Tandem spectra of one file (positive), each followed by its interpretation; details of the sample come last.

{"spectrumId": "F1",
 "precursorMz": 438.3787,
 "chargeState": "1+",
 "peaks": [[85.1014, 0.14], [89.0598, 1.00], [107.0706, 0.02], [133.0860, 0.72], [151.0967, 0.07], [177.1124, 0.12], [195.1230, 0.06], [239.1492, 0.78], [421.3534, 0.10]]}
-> Peaks explained: 421.3534 C23H49O6+, 239.1492 C10H23O6+, 195.1230 C8H19O5+, 151.0967 C6H15O4+, 85.1014 C6H13+. Ion C23H52NO6+, likely [M+NH4]+ of C23H48O6; structure open. Class: Organooxygen compounds. It comes off at 6.1 min.
Ranked candidates for C23H48O6 [M+NH4]+: 2-[2-[2-[2-(2-tridecoxyethoxy)ethoxy]ethoxy]ethoxy]ethanol, CCCCCCCCCCCCCOCCOCCOCCOCCOCCO (30%) | not listed (70%)

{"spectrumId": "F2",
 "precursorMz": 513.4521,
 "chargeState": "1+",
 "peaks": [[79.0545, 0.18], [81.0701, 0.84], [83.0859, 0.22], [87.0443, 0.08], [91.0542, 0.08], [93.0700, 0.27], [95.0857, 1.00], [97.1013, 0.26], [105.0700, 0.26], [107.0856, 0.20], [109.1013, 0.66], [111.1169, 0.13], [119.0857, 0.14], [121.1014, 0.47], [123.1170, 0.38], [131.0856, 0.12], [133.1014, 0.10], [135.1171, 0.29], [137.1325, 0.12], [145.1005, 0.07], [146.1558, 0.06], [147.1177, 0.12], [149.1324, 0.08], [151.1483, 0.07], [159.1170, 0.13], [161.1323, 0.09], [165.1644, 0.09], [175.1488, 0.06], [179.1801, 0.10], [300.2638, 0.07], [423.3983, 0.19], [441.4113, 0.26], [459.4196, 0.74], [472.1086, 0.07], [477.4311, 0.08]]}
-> Main product ions: 459.4196 C31H55O2+, 95.0857 C7H11+, 81.0701 C6H9+. Ion C31H61O5+, likely [M+H]+ of C31H60O5; structure open. It comes off at 6.1 min.

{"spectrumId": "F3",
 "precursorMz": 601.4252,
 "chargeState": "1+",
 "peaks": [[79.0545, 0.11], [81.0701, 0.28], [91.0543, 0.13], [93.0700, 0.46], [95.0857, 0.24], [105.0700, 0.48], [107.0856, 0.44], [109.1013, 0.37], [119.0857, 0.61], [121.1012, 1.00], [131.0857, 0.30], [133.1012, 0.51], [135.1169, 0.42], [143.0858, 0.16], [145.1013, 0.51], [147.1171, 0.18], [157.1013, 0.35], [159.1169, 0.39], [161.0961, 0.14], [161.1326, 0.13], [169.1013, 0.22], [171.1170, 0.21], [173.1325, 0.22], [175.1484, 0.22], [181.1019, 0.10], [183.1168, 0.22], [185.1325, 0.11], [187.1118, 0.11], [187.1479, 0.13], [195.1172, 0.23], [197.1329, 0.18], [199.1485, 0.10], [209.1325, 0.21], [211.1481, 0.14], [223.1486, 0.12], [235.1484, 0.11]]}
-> Fragments: 145.1013 C11H13+, 121.1012 C9H13+, 119.0857 C9H11+. The ion is C40H57O4+. Class: Prenol lipids. It comes off at 6.2 min.

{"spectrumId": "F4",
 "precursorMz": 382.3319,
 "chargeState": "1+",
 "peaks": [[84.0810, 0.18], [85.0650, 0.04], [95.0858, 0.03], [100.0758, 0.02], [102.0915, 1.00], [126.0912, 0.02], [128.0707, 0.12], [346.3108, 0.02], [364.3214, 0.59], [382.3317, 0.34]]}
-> Main product ions: 364.3214 C23H42NO2+, 128.0707 C6H10NO2+, 102.0915 C5H12NO+, 84.0810 C5H10N+. Ion C23H44NO3+, likely [M+H]+ of C23H43NO3; structure open. Class: Pyrrolidines. It comes off at 6.2 min.

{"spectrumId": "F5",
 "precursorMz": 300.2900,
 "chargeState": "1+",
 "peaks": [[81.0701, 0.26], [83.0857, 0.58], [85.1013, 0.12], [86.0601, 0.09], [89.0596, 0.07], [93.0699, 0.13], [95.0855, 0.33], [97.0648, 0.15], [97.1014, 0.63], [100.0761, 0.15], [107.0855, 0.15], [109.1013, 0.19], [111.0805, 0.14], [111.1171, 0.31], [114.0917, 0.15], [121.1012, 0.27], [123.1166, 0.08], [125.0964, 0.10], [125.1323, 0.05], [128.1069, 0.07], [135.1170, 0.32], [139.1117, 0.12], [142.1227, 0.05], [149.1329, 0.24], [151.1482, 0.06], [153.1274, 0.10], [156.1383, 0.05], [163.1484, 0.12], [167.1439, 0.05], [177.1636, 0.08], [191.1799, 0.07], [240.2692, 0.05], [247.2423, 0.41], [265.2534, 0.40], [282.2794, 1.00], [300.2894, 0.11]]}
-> Fragment formulas: 282.2794 C18H36NO+, 265.2534 C18H33O+, 247.2423 C18H31+, 97.1014 C7H13+, 95.0855 C7H11+, 83.0857 C6H11+. The ion is C18H38NO2+. It comes off at 6.3 min.

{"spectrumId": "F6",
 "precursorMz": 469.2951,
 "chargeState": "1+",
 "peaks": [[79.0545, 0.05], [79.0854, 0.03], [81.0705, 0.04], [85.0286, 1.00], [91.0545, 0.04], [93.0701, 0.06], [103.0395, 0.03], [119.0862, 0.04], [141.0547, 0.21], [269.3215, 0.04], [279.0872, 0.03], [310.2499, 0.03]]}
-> Peaks explained: 141.0547 C7H9O3+, 85.0286 C4H5O2+. Ion formula probably C29H41O5+. It comes off at 6.3 min.

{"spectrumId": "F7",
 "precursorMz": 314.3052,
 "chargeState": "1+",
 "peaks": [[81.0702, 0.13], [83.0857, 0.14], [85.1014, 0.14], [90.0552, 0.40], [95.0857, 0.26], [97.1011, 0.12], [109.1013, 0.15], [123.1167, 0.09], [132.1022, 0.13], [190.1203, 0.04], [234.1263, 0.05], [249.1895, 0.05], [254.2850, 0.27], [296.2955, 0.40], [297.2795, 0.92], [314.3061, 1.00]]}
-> Peaks explained: 297.2795 C19H37O2+, 296.2955 C19H38NO+. Level 3: C19H39NO2 | [M+H]+ | Heptadecanoyl Ethanolamide or isomer | C(CC)CCCCCCCCCCCCCC(=O)NCCO In shorthand, NAE 17:0. Chain isomers are possible. Class: Organic nitrogen compounds > Organonitrogen compounds. It comes off at 6.3 min.

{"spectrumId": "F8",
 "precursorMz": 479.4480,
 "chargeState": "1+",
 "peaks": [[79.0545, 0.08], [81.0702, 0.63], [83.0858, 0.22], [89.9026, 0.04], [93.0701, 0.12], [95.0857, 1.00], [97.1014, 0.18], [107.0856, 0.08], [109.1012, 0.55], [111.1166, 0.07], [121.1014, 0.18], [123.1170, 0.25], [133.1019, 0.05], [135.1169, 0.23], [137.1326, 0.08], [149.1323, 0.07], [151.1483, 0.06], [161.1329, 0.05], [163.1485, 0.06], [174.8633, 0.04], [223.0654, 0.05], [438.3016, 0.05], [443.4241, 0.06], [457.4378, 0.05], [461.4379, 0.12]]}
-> Peaks explained: 95.0857 C7H11+, 81.0702 C6H9+. The ion is C31H59O3+. It comes off at 6.3 min.

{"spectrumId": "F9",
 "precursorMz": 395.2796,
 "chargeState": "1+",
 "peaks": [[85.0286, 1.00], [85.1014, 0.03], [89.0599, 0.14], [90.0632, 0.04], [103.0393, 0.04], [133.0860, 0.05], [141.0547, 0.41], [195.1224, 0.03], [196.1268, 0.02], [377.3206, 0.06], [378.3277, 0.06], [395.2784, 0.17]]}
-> The ion is C23H39O5+. It comes off at 6.4 min.

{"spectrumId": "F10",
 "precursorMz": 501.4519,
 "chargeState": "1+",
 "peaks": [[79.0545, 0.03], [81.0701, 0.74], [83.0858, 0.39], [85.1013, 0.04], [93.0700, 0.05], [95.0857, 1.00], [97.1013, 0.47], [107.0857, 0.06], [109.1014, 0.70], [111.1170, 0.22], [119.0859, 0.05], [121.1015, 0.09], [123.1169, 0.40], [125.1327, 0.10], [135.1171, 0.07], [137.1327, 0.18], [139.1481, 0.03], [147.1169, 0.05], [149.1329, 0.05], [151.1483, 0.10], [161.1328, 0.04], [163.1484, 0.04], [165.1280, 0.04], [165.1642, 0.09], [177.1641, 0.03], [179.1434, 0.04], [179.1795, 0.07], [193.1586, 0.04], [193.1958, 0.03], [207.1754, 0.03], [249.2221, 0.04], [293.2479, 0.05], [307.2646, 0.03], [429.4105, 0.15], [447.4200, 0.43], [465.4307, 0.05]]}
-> Main product ions: 95.0857 C7H11+, 81.0701 C6H9+. Ion C30H61O5+, likely [M+H]+ of C30H60O5; structure open. It comes off at 6.4 min.
Ranked candidates for C30H60O5 [M+H]+: 15,28,30-trihydroxytriacontanoic acid, O=C(O)CCCCCCCCCCCCCC(O)CCCCCCCCCCCCC(O)CCO (6%) | 2-[2,2,3,3-tetrakis(2-hydroxyethyl)cycloicosyl]ethanol, OCCC1CCCCCCCCCCCCCCCCCC(CCO)(CCO)C1(CCO)CCO (4%) | not listed (90%)

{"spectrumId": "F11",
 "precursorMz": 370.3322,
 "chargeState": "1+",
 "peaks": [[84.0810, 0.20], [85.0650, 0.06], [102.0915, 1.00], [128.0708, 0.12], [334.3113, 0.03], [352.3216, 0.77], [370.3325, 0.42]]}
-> Fragments: 352.3216 C22H42NO2+, 102.0915 C5H12NO+, 84.0810 C5H10N+. Ion C22H44NO3+, likely [M+H]+ of C22H43NO3; structure open. It comes off at 6.4 min.

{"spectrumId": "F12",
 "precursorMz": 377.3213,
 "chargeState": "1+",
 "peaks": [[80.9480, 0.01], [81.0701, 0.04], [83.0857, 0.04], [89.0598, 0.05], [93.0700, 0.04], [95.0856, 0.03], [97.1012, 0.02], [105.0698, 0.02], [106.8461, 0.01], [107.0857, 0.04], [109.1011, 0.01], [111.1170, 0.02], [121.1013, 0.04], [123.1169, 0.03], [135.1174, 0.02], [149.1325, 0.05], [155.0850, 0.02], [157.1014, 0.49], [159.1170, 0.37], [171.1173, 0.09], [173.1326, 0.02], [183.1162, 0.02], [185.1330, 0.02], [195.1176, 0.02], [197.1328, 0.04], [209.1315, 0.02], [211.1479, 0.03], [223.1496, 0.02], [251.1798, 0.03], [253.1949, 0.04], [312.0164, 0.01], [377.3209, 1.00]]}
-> Fragment formulas: 159.1170 C12H15+, 157.1014 C12H13+. The ion is C28H41+. It comes off at 6.4 min.
Ranked candidates for C28H44O2 [M+H-2H2O]+: CC1=C(C=CC2=CCCC3(C)C2CCC3C(C)C=CC(C)C(C)C)CC(O)CC1O (6%) | CC(C)C(C)C=CC(C)C1CCC2C3=C(CCC21C)C1(C)CCC(O)CC1(O)C=C3 (in silico) (5%) | not listed (89%)

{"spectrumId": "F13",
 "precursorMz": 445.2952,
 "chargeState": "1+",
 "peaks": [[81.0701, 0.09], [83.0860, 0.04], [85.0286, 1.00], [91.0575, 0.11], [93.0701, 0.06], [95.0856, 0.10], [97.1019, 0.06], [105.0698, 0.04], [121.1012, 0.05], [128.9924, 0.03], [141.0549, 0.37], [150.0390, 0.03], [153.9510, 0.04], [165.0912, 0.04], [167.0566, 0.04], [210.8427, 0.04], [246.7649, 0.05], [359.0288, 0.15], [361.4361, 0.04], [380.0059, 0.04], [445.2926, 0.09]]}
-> Assigned ions: 141.0549 C7H9O3+, 85.0286 C4H5O2+. The ion is C27H41O5+. It comes off at 6.4 min.

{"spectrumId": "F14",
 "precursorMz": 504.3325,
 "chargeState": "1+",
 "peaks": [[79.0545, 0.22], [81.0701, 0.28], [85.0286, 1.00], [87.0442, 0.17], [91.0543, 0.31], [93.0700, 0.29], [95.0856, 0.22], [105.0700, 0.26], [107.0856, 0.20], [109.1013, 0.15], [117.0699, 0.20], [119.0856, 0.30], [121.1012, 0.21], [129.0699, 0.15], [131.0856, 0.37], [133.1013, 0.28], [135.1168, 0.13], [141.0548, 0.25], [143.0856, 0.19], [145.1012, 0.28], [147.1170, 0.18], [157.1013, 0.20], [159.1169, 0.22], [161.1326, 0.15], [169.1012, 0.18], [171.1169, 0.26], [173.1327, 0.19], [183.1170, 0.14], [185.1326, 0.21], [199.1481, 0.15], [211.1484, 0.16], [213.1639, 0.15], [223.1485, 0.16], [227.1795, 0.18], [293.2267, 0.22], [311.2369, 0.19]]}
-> The ion is C29H46NO6+. It comes off at 6.4 min.

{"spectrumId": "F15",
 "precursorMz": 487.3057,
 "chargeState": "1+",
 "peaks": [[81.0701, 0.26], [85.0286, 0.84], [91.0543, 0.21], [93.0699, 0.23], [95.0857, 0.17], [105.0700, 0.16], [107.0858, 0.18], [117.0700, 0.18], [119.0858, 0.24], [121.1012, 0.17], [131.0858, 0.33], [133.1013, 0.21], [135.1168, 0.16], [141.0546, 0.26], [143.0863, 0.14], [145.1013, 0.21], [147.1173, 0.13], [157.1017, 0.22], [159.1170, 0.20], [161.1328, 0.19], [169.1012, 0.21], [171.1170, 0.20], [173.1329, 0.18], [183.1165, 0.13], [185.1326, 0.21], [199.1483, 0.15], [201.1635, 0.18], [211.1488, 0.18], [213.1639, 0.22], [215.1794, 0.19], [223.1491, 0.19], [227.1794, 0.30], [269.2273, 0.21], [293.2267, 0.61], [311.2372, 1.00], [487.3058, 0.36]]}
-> Fragments: 311.2372 C22H31O+, 293.2267 C22H29+, 227.1794 C17H23+, 131.0858 C10H11+, 85.0286 C4H5O2+, 81.0701 C6H9+. The ion is C29H43O6+. It comes off at 6.5 min.

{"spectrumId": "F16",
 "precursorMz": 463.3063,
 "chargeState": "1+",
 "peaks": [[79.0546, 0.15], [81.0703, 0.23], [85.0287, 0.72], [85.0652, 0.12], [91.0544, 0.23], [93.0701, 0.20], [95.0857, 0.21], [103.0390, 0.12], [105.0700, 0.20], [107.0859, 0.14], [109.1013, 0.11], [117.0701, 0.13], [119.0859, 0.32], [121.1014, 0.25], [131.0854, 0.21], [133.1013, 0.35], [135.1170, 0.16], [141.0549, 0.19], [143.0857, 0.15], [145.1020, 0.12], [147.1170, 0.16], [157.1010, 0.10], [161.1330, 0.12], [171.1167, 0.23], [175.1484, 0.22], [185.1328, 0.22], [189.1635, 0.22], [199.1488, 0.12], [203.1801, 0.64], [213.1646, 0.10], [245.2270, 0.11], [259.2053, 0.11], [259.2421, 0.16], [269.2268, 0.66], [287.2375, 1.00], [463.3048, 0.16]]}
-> Assigned ions: 287.2375 C20H31O+, 85.0287 C4H5O2+. Ion C27H43O6+, likely [M+H]+ of C27H42O6; structure open. Class: Glycerolipids. It comes off at 6.5 min.
Ranked candidates for C27H42O6 [M+H]+: C=C(COCC(O)COC(=O)CCCC=CCC=CCC=CCC=CCCCCC)C(=O)O (31%) | not listed (69%)

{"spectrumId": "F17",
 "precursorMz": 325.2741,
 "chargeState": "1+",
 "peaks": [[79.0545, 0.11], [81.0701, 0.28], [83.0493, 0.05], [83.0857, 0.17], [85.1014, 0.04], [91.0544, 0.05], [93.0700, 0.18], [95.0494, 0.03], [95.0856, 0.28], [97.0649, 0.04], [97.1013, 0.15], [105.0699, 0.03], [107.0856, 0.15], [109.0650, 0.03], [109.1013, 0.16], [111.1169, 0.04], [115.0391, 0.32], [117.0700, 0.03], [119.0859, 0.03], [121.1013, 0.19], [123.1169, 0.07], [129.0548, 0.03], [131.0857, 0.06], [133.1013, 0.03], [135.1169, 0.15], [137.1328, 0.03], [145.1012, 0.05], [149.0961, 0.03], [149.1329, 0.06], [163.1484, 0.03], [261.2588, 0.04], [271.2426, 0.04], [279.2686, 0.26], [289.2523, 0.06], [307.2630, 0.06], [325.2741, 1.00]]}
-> Fragments: 121.1013 C9H13+, 109.1013 C8H13+, 95.0856 C7H11+, 93.0700 C7H9+, 83.0857 C6H11+, 81.0701 C6H9+. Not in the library, but it fragments like FA 20:2 offset by +15.9949 = +O. (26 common, 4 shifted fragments) Formula C20H36O3, [M+H]+. The formula is firmer than the structure. It comes off at 6.6 min.

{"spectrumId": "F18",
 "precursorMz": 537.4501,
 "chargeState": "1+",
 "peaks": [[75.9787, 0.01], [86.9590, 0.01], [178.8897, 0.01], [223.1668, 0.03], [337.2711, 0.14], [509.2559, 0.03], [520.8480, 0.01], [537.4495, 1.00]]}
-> Ion C31H62NaO5+, likely [M+Na]+ of C31H62O5; structure open. Another ion of the same compound would help confirm this. It comes off at 6.6 min.

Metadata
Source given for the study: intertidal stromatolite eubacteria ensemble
Instrument: Q Exactive
Preparation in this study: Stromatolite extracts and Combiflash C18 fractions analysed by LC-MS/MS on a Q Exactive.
Setting: intertidal pool
Data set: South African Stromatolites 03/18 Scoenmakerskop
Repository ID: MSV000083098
